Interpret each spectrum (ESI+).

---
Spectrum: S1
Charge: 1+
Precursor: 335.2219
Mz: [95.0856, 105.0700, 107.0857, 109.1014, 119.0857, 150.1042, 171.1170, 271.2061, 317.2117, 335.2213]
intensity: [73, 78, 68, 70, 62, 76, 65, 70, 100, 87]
ion: ["C7H11+", "C8H9+", "C8H11+", "C8H13+", "C9H11+", "C10H14O+•", "C13H15+", "C19H27O+", "C20H29O3+", "C20H31O4+ (precursor)"]
ID: The ion is C20H31O4+. tR 9.6 min.

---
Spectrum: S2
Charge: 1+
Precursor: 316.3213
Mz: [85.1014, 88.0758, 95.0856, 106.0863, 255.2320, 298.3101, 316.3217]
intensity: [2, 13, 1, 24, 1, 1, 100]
ion: ["C6H13+", null, "C7H11+", null, null, "C19H40NO+", "C19H42NO2+ (precursor)"]
ID: The ion is C19H42NO2+. tR 9.7 min.

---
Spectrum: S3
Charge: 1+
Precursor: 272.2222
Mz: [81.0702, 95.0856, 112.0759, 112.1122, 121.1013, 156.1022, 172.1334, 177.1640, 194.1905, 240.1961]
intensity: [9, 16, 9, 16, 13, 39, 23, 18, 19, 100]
ion: ["C6H9+", "C7H11+", "C6H10NO+", "C7H14N+", "C9H13+", "C8H14NO2+", "C9H18NO2+", "C13H21+", "C13H24N+", "C14H26NO2+"]
ID: The ion is C15H30NO3+. tR 9.7 min.

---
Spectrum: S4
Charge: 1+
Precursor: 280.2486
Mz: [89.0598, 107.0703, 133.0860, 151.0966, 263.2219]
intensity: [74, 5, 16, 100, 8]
ion: [null, "C4H11O3+", null, "C6H15O4+", "C14H31O4+"]
ID: Ion C14H34NO4+, likely [M+NH4]+ of C14H30O4; structure open. Class: Organooxygen compounds. tR 9.6 min.
Possible structures for C14H30O4 [M+NH4]+ (probability): 2-[2-(2-octoxyethoxy)ethoxy]ethanol, CCCCCCCCOCCOCCOCCO (0.43); not listed (0.57)

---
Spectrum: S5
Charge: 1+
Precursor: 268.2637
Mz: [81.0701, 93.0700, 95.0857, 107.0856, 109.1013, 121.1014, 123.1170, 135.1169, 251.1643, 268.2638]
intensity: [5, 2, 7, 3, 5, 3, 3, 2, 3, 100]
ion: ["C6H9+", "C7H9+", "C7H11+", "C8H11+", "C8H13+", "C9H13+", "C9H15+", "C10H15+", null, "C17H34NO+ (precursor)"]
ID: The ion is C17H34NO+. tR 9.7 min.

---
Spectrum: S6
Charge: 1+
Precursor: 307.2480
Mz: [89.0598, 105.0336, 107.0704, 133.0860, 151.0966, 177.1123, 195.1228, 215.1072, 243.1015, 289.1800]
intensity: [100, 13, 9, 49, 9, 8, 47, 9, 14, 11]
ion: ["C4H9O2+", null, "C4H11O3+", "C6H13O3+", "C6H15O4+", "C8H17O4+", "C8H19O5+", null, null, null]
ID: Ion C16H35O5+, likely [M+H]+ of C16H34O5; structure open. Class: Organooxygen compounds. tR 9.6 min.
Possible structures for C16H34O5 [M+H]+ (probability): CCCCCCCCOCCOCCOCCOCCO (0.28); not listed (0.72)

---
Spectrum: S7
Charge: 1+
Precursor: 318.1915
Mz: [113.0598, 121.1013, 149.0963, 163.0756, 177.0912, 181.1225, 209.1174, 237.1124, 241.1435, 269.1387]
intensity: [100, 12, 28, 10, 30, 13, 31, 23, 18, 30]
ion: ["C6H9O2+", "C9H13+", "C10H13O+", "C10H11O2+", null, "C11H17O2+", "C12H17O3+", "C13H17O4+", "C13H21O4+", "C14H21O5+"]
ID: Ion C15H28NO6+, likely [M+NH4]+ of C15H24O6; structure open. tR 9.6 min.

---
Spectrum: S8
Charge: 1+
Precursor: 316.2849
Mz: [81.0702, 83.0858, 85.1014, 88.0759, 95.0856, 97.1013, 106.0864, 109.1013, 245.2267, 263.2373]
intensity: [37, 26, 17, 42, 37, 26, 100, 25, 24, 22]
ion: ["C6H9+", "C6H11+", "C6H13+", null, "C7H11+", "C7H13+", null, "C8H13+", "C18H29+", "C18H31O+"]
ID: The ion is C18H38NO3+. tR 9.6 min.

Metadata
Source given for the study: environmental samples
Mass spectrometer: Q Exactive
Study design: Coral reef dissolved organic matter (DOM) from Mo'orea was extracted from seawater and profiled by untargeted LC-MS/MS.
Material: seawater DOM (PPL extract)
Setting: coral reef, Mo'orea
Method: Q Exactive LC-MS/MS, PPL extract
Data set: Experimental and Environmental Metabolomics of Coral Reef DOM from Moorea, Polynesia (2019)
